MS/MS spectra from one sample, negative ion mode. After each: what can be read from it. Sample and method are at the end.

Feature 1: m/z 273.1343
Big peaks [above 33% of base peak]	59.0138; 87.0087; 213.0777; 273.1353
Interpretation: Ion formula C13H21O6-; adduct and structure open. Elutes at 19.5 min. Energy setting: 30.
Fragment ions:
59.0138: C2H3O2-
87.0087: C3H3O3-
213.0777: C10H13O5- loss of C3H8O
273.1353: C13H21O6- (precursor)

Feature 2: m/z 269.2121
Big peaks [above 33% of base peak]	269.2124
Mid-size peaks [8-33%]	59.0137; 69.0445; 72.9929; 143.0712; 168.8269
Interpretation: Ion formula C16H29O3-; adduct and structure open. Elutes at 19.5 min. Energy setting: 30.
Fragment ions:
59.0137: C2H3O2-
72.9929: C2HO3-
143.0712: C7H11O3-
269.2124: C16H29O3- (precursor)

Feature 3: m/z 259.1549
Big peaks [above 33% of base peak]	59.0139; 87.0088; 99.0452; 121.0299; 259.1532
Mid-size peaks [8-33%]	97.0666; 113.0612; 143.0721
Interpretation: Ion formula C13H23O5-; adduct and structure open. Elutes at 19.5 min. Energy setting: 30.
Fragment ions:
59.0139: C2H3O2-
87.0088: C3H3O3-
97.0666: C6H9O-
99.0452: C5H7O2-
113.0612: C6H9O2-
121.0299: C7H5O2-
143.0721: C7H11O3-
259.1532: C13H23O5- (precursor)

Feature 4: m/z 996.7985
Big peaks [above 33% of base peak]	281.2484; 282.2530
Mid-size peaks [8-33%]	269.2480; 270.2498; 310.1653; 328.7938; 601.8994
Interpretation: No annotation. Elutes at 19.5 min. Energy setting: 30.

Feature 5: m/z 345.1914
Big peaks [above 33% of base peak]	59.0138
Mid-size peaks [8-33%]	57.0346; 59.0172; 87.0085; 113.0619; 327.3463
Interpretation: Ion formula C17H29O7-; adduct and structure open. Elutes at 19.5 min. Energy setting: 30.
Fragment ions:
57.0346: C3H5O-
59.0138: C2H3O2-
87.0085: C3H3O3-

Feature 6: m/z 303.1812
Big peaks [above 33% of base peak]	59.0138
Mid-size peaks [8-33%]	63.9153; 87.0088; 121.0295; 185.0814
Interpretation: Ion formula C15H27O6-; adduct and structure open. Elutes at 19.5 min. Energy setting: 30.
Fragment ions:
59.0138: C2H3O2-
87.0088: C3H3O3-
121.0295: C7H5O2-
185.0814: C9H13O4-

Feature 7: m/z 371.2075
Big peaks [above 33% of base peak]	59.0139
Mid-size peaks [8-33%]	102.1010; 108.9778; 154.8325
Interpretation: Ion formula C19H31O7-; adduct and structure open. Elutes at 19.5 min. Energy setting: 30.
Fragment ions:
59.0139: C2H3O2-
108.9778: CHO6-

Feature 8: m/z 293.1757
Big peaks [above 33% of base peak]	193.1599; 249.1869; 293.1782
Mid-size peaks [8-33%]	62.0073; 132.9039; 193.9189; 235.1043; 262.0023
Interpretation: Not annotated. Elutes at 19.5 min. Energy setting: 30.

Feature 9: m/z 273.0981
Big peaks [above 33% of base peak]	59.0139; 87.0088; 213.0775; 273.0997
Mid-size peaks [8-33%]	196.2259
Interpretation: Ion formula C12H17O7-; adduct and structure open. Elutes at 19.5 min. Energy setting: 30.
Fragment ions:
59.0139: C2H3O2-
87.0088: C3H3O3-
213.0775: C10H13O5- loss of C2H4O2
273.0997: C12H17O7- (precursor)

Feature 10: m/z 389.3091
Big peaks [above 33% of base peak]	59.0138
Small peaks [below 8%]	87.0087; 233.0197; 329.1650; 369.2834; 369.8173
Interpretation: C22H45O3S- fits the precursor and fragments; [M-H]- of C22H46O3S. Structure not assigned. Elutes at 19.6 min. Energy setting: 30.
Fragment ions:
59.0138: C2H3O2-

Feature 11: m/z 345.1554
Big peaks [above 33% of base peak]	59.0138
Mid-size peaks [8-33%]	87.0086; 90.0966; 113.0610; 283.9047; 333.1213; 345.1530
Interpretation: Ion formula C16H25O8-; adduct and structure open. Elutes at 19.6 min. Energy setting: 30.
Fragment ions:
59.0138: C2H3O2-
87.0086: C3H3O3-
113.0610: C6H9O2-
345.1530: C16H25O8- (precursor)

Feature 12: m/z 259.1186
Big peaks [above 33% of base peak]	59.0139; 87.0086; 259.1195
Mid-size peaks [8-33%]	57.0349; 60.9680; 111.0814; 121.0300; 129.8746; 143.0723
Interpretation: Ion formula C12H19O6-; adduct and structure open. Elutes at 19.6 min. Energy setting: 30.
Fragment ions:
57.0349: C3H5O-
59.0139: C2H3O2-
87.0086: C3H3O3-
111.0814: C7H11O-
121.0300: C7H5O2-
143.0723: C7H11O3-
259.1195: C12H19O6- (precursor)

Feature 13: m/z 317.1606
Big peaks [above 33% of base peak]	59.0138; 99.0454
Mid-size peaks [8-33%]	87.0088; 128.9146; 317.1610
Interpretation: Ion formula C15H25O7-; adduct and structure open. Elutes at 19.6 min. Energy setting: 30.
Fragment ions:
59.0138: C2H3O2-
87.0088: C3H3O3-
99.0454: C5H7O2-
317.1610: C15H25O7- (precursor)

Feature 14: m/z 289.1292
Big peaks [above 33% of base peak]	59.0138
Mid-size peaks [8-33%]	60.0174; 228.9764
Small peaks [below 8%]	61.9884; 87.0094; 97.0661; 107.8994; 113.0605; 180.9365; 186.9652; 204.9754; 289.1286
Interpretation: Ion formula C13H21O7-; adduct and structure open. Another ion of the same compound would help confirm this. Elutes at 19.6 min. Energy setting: 30.
Fragment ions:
59.0138: C2H3O2-
87.0094: C3H3O3-
97.0661: C6H9O-
113.0605: C6H9O2-
289.1286: C13H21O7- (precursor)

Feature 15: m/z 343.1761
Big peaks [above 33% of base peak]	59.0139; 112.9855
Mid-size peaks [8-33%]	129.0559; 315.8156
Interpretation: Ion formula C17H27O7-; adduct and structure open. Elutes at 19.6 min. Energy setting: 30.
Fragment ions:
59.0139: C2H3O2-
129.0559: C6H9O3-

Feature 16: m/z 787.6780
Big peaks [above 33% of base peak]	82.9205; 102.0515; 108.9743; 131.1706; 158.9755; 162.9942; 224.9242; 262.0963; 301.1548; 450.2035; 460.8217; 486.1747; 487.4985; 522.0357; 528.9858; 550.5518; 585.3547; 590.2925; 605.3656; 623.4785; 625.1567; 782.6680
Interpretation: No confident match or formula. Elutes at 19.6 min. Energy setting: 30.

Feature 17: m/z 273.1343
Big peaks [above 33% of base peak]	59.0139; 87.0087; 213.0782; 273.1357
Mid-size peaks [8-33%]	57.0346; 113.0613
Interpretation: Ion formula C13H21O6-; adduct and structure open. Elutes at 19.6 min. Energy setting: 30.
Fragment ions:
57.0346: C3H5O-
59.0139: C2H3O2-
87.0087: C3H3O3-
113.0613: C6H9O2-
273.1357: C13H21O6- (precursor)

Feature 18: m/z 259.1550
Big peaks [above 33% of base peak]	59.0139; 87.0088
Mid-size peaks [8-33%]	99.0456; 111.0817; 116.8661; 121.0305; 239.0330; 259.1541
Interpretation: Ion formula C13H23O5-; adduct and structure open. Elutes at 19.6 min. Energy setting: 30.
Fragment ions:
59.0139: C2H3O2-
87.0088: C3H3O3-
99.0456: C5H7O2-
111.0817: C7H11O-
121.0305: C7H5O2-
259.1541: C13H23O5- (precursor)

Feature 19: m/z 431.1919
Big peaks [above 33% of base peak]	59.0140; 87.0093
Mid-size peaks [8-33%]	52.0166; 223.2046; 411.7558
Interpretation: Ion formula C20H31O10-; adduct and structure open. Elutes at 19.6 min. Energy setting: 30.
Fragment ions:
59.0140: C2H3O2-
87.0093: C3H3O3-

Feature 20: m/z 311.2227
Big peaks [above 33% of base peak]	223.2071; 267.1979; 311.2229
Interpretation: Ion formula C18H31O4-; adduct and structure open. Elutes at 19.6 min. Energy setting: 30.
Fragment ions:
223.2071: C15H27O- loss of C3H4O3
311.2229: C18H31O4- (precursor)

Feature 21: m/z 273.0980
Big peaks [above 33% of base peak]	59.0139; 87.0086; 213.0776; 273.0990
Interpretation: Ion formula C12H17O7-; adduct and structure open. Elutes at 19.6 min. Energy setting: 30.
Fragment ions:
59.0139: C2H3O2-
87.0086: C3H3O3-
213.0776: C10H13O5- loss of C2H4O2
273.0990: C12H17O7- (precursor)

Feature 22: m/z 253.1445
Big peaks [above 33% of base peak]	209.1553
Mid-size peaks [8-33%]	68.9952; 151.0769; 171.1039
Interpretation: Ion formula C14H21O4-; adduct and structure open. Elutes at 19.6 min. Energy setting: 30.
Possible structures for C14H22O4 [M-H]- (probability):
C=C1C(=O)OC(CCCCCCCC)C1C(=O)O 9%
none of these 91%
Fragment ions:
151.0769: C9H11O2-
209.1553: C13H21O2- loss of CO2

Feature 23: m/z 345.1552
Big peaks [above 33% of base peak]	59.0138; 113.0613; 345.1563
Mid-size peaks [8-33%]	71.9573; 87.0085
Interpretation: Ion formula C16H25O8-; adduct and structure open. Elutes at 19.7 min. Energy setting: 30.
Fragment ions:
59.0138: C2H3O2-
87.0085: C3H3O3-
113.0613: C6H9O2-
345.1563: C16H25O8- (precursor)

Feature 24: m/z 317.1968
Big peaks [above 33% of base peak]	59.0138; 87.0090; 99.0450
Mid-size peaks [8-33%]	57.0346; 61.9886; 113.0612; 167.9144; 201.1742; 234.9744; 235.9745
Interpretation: Ion formula C16H29O6-; adduct and structure open. Elutes at 19.7 min. Energy setting: 30.
Fragment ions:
57.0346: C3H5O-
59.0138: C2H3O2-
87.0090: C3H3O3-
99.0450: C5H7O2-
113.0612: C6H9O2-

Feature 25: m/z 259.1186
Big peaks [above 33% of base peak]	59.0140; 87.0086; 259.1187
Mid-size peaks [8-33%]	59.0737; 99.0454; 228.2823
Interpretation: Ion formula C12H19O6-; adduct and structure open. Elutes at 19.7 min. Energy setting: 30.
Possible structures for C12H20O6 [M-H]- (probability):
8-[(2S,4S)-2,4-dihydroxy-3-oxooxolan-2-yl]octanoic acid, O=C(O)CCCCCCCC1(O)OCC(O)C1=O 18%
2,4-dihydroxy-2,4-dimethyl-3,5-dioxodecanoic acid, CCCCCC(=O)C(C)(O)C(=O)C(C)(O)C(=O)O 5%
2-heptyl-1,3-dioxolane-4,5-dicarboxylic acid, CCCCCCCC1OC(C(=O)O)C(C(=O)O)O1 4%
none of these 73%
Fragment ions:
59.0140: C2H3O2-
87.0086: C3H3O3-
99.0454: C5H7O2-
259.1187: C12H19O6- (precursor)

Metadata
Species: Caenorhabditis elegans
Instrument: Thermo Orbitrap ID-X Tribrid
Method: negative mode lipidomics, C18
Genotype: osm-8(dr170) mutant
Material: whole worms (day 1 adults)
Time: day 1 adult
Medium: NGM plates with OP50, 51 mM NaCl
Run details: sample source: C.Elegans tissue
Data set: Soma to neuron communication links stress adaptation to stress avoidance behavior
